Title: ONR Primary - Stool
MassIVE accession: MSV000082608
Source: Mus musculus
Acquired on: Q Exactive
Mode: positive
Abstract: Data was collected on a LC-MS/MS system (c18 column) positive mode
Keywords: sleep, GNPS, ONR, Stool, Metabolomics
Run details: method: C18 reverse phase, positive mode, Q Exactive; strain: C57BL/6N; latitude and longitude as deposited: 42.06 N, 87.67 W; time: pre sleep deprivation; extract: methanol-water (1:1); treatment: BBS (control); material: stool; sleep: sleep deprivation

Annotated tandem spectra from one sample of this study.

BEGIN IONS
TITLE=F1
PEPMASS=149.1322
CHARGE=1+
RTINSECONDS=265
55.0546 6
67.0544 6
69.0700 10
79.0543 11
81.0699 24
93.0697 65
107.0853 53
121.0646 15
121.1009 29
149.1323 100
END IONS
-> The ion is C11H17+. Confidence 1.00.
Annotated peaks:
149.1323 C11H17+ (precursor)
121.1009 C9H13+ (C2H4 lost)
107.0853 C8H11+ (C3H6 lost)
93.0697 C7H9+ (C4H8 lost)
81.0699 C6H9+ (C5H8 lost)
79.0543 C6H7+ (C5H10 lost)
69.0700 C5H9+ (C6H8 lost)
67.0544 C5H7+ (C6H10 lost)
55.0546 C4H7+ (C7H10 lost)

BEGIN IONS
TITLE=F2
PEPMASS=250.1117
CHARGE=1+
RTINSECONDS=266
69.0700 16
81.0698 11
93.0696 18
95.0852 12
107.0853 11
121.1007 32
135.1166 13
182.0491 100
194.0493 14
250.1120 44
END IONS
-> Ion C11H16N5S+, likely [M+H]+ of C11H15N5S; structure open. Confidence 0.94.
Annotated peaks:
250.1120 C11H16N5S+ (precursor)
194.0493 C7H8N5S+ (C4H8 lost)
182.0491 C6H8N5S+ (C5H8 lost)
107.0853 C8H11+ (C3H5N5S lost)
95.0852 C7H11+ (C4H5N5S lost)
93.0696 C7H9+ (C4H7N5S lost)
81.0698 C6H9+ (C5H7N5S lost)
69.0700 C5H9+ (C6H7N5S lost)
Chance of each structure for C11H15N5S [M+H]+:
N-(3-methylbut-2-enyl)-2-methylsulfanyl-7H-purin-6-amine, CSc1nc(NCC=C(C)C)c2[nH]cnc2n1 0.52
other 0.48

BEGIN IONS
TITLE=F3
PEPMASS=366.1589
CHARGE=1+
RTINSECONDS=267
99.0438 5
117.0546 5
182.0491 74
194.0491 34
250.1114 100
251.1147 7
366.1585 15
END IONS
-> Ion C16H24N5O3S+, likely [M+H]+ of C16H23N5O3S; structure open. Class: Purine nucleosides. Confidence 0.95.
Annotated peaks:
366.1585 C16H24N5O3S+ (precursor)
250.1114 C11H16N5S+ (C5H8O3 lost)
194.0491 C7H8N5S+ (C9H16O3 lost)
182.0491 C6H8N5S+ (C10H16O3 lost)
117.0546 C5H9O3+
99.0438 C5H7O2+
Chance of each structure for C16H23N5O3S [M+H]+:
CSc1nc(NCC=C(C)C)c2ncn(C3CC(O)C(CO)O3)c2n1 (in silico) 0.19
other 0.81

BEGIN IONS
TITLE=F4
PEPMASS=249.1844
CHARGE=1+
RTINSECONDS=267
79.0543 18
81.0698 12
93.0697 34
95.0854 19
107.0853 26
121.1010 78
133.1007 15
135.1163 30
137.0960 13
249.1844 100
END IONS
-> The ion is C16H25O2+. Confidence 1.00.
Annotated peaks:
249.1844 C16H25O2+ (precursor)
137.0960 C9H13O+ (C7H12O lost)
135.1163 C10H15+ (C6H10O2 lost)
133.1007 C10H13+ (C6H12O2 lost)
121.1010 C9H13+ (C7H12O2 lost)
107.0853 C8H11+ (C8H14O2 lost)
95.0854 C7H11+ (C9H14O2 lost)
93.0697 C7H9+ (C9H16O2 lost)
81.0698 C6H9+ (C10H16O2 lost)
79.0543 C6H7+ (C10H18O2 lost)

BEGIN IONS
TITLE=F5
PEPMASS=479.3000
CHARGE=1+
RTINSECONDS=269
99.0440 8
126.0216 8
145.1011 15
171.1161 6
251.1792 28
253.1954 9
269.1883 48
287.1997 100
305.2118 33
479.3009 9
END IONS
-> Ion C27H43O7+, likely [M+H]+ of C27H42O7; structure open. Class: Steroids and steroid derivatives. Confidence 0.94.
Annotated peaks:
479.3009 C27H43O7+ (precursor)
305.2118 C19H29O3+ (C8H14O4 lost)
287.1997 C19H27O2+ (C8H16O5 lost)
253.1954 C19H25+
251.1792 C19H23+
171.1161 C13H15+
145.1011 C11H13+
99.0440 C5H7O2+

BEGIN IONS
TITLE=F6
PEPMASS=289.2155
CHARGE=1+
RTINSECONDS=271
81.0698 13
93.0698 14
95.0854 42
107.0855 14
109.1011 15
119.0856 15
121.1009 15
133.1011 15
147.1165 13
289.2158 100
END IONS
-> The ion is C19H29O2+. Confidence 1.00.
Annotated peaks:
289.2158 C19H29O2+ (precursor)
147.1165 C11H15+ (C8H14O2 lost)
133.1011 C10H13+ (C9H16O2 lost)
121.1009 C9H13+ (C10H16O2 lost)
119.0856 C9H11+ (C10H18O2 lost)
109.1011 C8H13+ (C11H16O2 lost)
107.0855 C8H11+ (C11H18O2 lost)
95.0854 C7H11+ (C12H18O2 lost)
93.0698 C7H9+ (C12H20O2 lost)
81.0698 C6H9+

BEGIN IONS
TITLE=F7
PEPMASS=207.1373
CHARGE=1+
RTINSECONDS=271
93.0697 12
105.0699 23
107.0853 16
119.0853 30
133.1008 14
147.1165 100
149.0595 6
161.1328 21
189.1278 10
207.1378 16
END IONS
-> The ion is C13H19O2+. Confidence 1.00.
Annotated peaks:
207.1378 C13H19O2+ (precursor)
189.1278 C13H17O+ (H2O lost)
161.1328 C12H17+ (CH2O2 lost)
149.0595 C9H9O2+ (C4H10 lost)
147.1165 C11H15+ (C2H4O2 lost)
133.1008 C10H13+ (C3H6O2 lost)
119.0853 C9H11+ (C4H8O2 lost)
107.0853 C8H11+ (C5H8O2 lost)
105.0699 C8H9+ (C5H10O2 lost)
93.0697 C7H9+ (C6H10O2 lost)

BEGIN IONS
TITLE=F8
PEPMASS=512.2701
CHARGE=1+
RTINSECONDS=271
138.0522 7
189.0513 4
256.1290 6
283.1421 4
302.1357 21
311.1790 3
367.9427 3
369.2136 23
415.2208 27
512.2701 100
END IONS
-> Ion C26H39N3NaO6+, likely [M+Na]+ of C26H39N3O6; structure open. Class: Carboxylic acids and derivatives. Confidence 0.94.
Annotated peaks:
512.2701 C26H39N3NaO6+ (precursor)
369.2136 C20H30N2NaO3+ (C6H9NO3 lost)
311.1790 C24H23+
302.1357 C15H21NNaO4+
283.1421 C15H20N2NaO2+
256.1290 C11H18N3O4+
189.0513 C9H10NaO3+
138.0522 C5H9NNaO2+

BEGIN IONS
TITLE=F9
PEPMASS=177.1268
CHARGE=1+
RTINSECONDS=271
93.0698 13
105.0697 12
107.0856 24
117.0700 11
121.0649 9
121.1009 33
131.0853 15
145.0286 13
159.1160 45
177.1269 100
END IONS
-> The ion is C12H17O+. Confidence 1.00.
Annotated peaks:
177.1269 C12H17O+ (precursor)
159.1160 C12H15+ (H2O lost)
131.0853 C10H11+ (C2H6O lost)
121.1009 C9H13+ (C3H4O lost)
121.0649 C8H9O+ (C4H8 lost)
117.0700 C9H9+ (C3H8O lost)
107.0856 C8H11+ (C4H6O lost)
105.0697 C8H9+ (C4H8O lost)
93.0698 C7H9+ (C5H8O lost)

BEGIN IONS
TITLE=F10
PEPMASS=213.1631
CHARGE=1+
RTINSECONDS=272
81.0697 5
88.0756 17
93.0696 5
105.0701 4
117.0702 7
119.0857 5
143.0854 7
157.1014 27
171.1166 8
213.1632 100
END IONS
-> The ion is C16H21+. Confidence 1.00.
Annotated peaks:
213.1632 C16H21+ (precursor)
171.1166 C13H15+ (C3H6 lost)
157.1014 C12H13+ (C4H8 lost)
143.0854 C11H11+ (C5H10 lost)
119.0857 C9H11+ (C7H10 lost)
117.0702 C9H9+ (C7H12 lost)
105.0701 C8H9+ (C8H12 lost)
93.0696 C7H9+ (C9H12 lost)
81.0697 C6H9+ (C10H12 lost)
Chance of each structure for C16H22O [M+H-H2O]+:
1,4a-dimethyl-2,3,4,9,10,10a-hexahydrophenanthren-1-ol, CC1(O)CCCC2(C)c3ccccc3CCC12 0.13
1,1,4a-trimethyl-3,4,9,9a-tetrahydro-2H-fluoren-9-ol, CC1(C)CCCC2(C)c3ccccc3C(O)C12 0.07
2,4a-dimethyl-1,3,4,9,10,10a-hexahydrophenanthren-2-ol, CC1(O)CCC2(C)c3ccccc3CCC2C1 0.05
other 0.75

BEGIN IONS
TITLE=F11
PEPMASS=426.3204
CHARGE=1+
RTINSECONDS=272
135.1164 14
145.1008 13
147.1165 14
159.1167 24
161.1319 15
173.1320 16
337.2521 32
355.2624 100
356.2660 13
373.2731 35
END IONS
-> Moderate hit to cholic acid, CC(CCC(=O)O)C1CCC2C3C(O)CC4CC(O)CCC4(C)C3CC(O)C12C; C24H40O5 as [M+NH4]+. The formula is firmer than the structure. Belongs to Lipids and lipid-like molecules > Steroids and steroid derivatives.
Annotated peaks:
373.2731 C24H37O3+ (2 H2O + NH3 lost)
355.2624 C24H35O2+ (H9NO3 lost)
337.2521 C24H33O+ (H11NO4 lost)
173.1320 C13H17+
161.1319 C12H17+
159.1167 C12H15+
147.1165 C11H15+
145.1008 C11H13+
135.1164 C10H15+

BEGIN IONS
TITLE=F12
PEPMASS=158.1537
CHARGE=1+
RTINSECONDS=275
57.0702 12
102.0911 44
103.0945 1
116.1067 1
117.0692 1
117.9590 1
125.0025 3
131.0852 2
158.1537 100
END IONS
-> Ion C9H20NO+, likely [M+H]+ of C9H19NO; structure open. Confidence 0.98.
Annotated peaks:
158.1537 C9H20NO+ (precursor)
102.0911 C5H12NO+ (C4H8 lost)
57.0702 C4H9+ (C5H11NO lost)
